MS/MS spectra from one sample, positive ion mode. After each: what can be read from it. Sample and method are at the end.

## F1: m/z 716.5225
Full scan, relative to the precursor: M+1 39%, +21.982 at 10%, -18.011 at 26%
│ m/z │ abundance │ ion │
│ 184.0733 │ 79 │ C5H15NO4P+ │
│ 575.5031 │ 100 │ C37H67O4+ loss of C2H8NO4P │
│ 576.5073 │ 3 │  │
Best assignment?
Ion formula C39H75NO8P+; adduct and structure open. Class: Glycerophospholipids. Eluted at 436 s. Energy setting: 23.

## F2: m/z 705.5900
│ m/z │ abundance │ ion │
│ 184.0731 │ 100 │ C5H15NO4P+ │
│ 185.0768 │ 5 │  │
│ 563.5034 │ 2 │  │
│ 564.5062 │ 28 │  │
│ 705.5849 │ 2 │ C39H82N2O6P+ (precursor) │
Annotation?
C39H82N2O6P+; most likely C39H81N2O6P as [M+H]+. No structure assigned. Class: Sphingolipids. Eluted at 437 s. Energy setting: 23.

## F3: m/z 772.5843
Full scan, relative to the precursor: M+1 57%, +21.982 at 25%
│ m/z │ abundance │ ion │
│ 184.0732 │ 100 │ C5H15NO4P+ │
│ 185.0770 │ 3 │  │
│ 772.5844 │ 23 │ C43H83NO8P+ (precursor) │
What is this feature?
Best ion formula, uncertain: C43H83NO8P+. Eluted at 437 s. Energy setting: 23.

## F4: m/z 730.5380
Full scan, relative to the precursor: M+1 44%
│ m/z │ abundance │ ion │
│ 184.0731 │ 100 │ C5H15NO4P+ │
│ 589.5187 │ 30 │ C38H69O4+ loss of C2H8NO4P │
│ 730.5344 │ 10 │ C40H77NO8P+ (precursor) │
Which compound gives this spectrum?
Ion formula C40H77NO8P+; adduct and structure open. Class: Glycerophospholipids. Eluted at 438 s. Energy setting: 23.

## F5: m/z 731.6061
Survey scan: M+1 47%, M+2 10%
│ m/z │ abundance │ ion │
│ 184.0731 │ 100 │ C5H15NO4P+ │
│ 185.0769 │ 6 │  │
│ 186.0777 │ 2 │  │
Which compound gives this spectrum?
Ion formula C41H84N2O6P+; adduct and structure open. Class: Sphingolipids. Eluted at 438 s. Energy setting: 23.

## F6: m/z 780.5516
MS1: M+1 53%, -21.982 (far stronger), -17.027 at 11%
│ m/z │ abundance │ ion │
│ 86.0964 │ 7 │ C5H12N+ │
│ 146.9817 │ 13 │ C2H5NaO4P+ │
│ 184.0733 │ 13 │  │
│ 575.5031 │ 6 │ C37H67O4+ │
│ 597.4848 │ 46 │  │
│ 721.4773 │ 69 │ C39H71NaO8P+ loss of C3H9N │
│ 722.4781 │ 3 │  │
│ 780.5514 │ 100 │ C42H80NNaO8P+ (precursor) │
Best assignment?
C42H80NNaO8P+; most likely C42H80NO8P as [M+Na]+. No structure assigned. Class: Glycerophospholipids. Eluted at 438 s. Energy setting: 23.

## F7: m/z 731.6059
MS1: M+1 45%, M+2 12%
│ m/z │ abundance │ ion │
│ 184.0731 │ 100 │ C5H15NO4P+ │
│ 590.5223 │ 5 │  │
│ 731.6052 │ 3 │ C41H84N2O6P+ (precursor) │
Annotation?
Ion formula C41H84N2O6P+; adduct and structure open. Class: Sphingolipids. Eluted at 440 s. Energy setting: 23.

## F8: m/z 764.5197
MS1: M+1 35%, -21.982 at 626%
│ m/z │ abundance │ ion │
│ 102.1277 │ 5 │ C6H16N+ │
│ 120.9658 │ 7 │  │
│ 164.0082 │ 54 │ C2H8NNaO4P+ │
│ 184.0732 │ 43 │  │
│ 185.0770 │ 2 │  │
│ 577.5189 │ 2 │  │
│ 578.5203 │ 5 │  │
│ 579.5289 │ 25 │  │
│ 601.5178 │ 14 │  │
│ 623.5005 │ 82 │ C39H68NaO4+ loss of C2H8NO4P │
│ 624.5035 │ 3 │  │
│ 641.5113 │ 4 │  │
│ 663.4553 │ 2 │  │
│ 705.4863 │ 3 │  │
│ 721.4768 │ 60 │ C39H71NaO8P+ loss of C2H5N │
│ 764.5211 │ 100 │ C41H76NNaO8P+ (precursor) │
What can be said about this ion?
Ion formula C41H76NNaO8P+; adduct and structure open. Class: Glycerophospholipids. Eluted at 440 s. Energy setting: 23.

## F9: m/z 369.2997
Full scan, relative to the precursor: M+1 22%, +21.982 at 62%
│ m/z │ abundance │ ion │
│ 57.0699 │ 13 │ C4H9+ │
│ 67.0541 │ 1 │ C5H7+ │
│ 71.0856 │ 1 │  │
│ 81.0699 │ 7 │ C6H9+ │
│ 99.0804 │ 3 │ C6H11O+ │
│ 109.1012 │ 3 │ C8H13+ │
│ 127.1117 │ 25 │ C8H15O+ │
│ 145.1224 │ 1 │  │
│ 155.1431 │ 1 │  │
│ 167.0555 │ 1 │  │
│ 225.1851 │ 1 │ C14H25O2+ loss of C8H16O2 │
│ 299.0619 │ 1 │  │
│ 369.2999 │ 100 │ C22H41O4+ (precursor) │
What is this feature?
Ion formula C22H41O4+; adduct and structure open. Class: Fatty Acyls. Possibly formed in the source. Eluted at 440 s. Energy setting: 23.

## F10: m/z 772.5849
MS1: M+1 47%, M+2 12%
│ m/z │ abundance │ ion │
│ 184.0731 │ 100 │ C5H15NO4P+ │
│ 185.0768 │ 31 │  │
│ 186.0775 │ 22 │  │
│ 591.5333 │ 4 │  │
Best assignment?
Ion formula C43H83NO8P+; adduct and structure open. Class: Glycerophospholipids. Eluted at 441 s. Energy setting: 23.

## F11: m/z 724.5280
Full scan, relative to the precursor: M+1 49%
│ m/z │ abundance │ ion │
│ 81.0699 │ 2 │  │
│ 121.1011 │ 2 │  │
│ 129.0545 │ 3 │  │
│ 184.0733 │ 3 │  │
│ 203.1791 │ 5 │ C15H23+ │
│ 243.2108 │ 2 │  │
│ 269.2259 │ 3 │  │
│ 335.2581 │ 29 │ C21H35O3+ │
│ 361.2736 │ 100 │ C23H37O3+ │
│ 362.2781 │ 2 │  │
│ 363.2899 │ 4 │  │
│ 364.2610 │ 33 │ C18H39NO4P+ │
│ 390.2771 │ 9 │ C20H41NO4P+ │
│ 438.2978 │ 2 │  │
│ 583.5066 │ 3 │  │
Identity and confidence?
Ion formula C41H75NO7P+; adduct and structure open. Class: Glycerophospholipids. Eluted at 441 s. Energy setting: 23.

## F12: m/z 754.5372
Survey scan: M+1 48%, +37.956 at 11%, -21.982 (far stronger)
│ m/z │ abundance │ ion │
│ 86.0964 │ 4 │  │
│ 146.9817 │ 6 │  │
│ 184.0733 │ 15 │ C5H15NO4P+ │
│ 327.2896 │ 12 │ C20H39O3+ │
│ 339.2904 │ 3 │  │
│ 549.4883 │ 3 │  │
│ 571.4708 │ 17 │ C37H63O4+ loss of C5H14NO4P │
│ 571.5260 │ 3 │  │
│ 613.5184 │ 100 │ C40H69O4+ loss of C2H8NO4P │
│ 614.5202 │ 3 │  │
│ 694.5131 │ 2 │  │
│ 695.4615 │ 25 │  │
│ 695.5217 │ 11 │  │
│ 754.5278 │ 41 │  │
Annotation?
Ion formula C42H77NO8P+; adduct and structure open. Class: Glycerophospholipids. Eluted at 443 s. Energy setting: 23.

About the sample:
Organism: Homo sapiens
Mass spectrometer: Thermo Orbitrap Exploris 240
Study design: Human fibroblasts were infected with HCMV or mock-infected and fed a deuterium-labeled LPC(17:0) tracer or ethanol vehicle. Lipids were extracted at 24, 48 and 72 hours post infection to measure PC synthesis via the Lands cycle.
Sample metadata: treatment: mock infection; strain: HFF-hTERT fibroblasts; time: 72 hours post infection; material: cultured fibroblast cells
Data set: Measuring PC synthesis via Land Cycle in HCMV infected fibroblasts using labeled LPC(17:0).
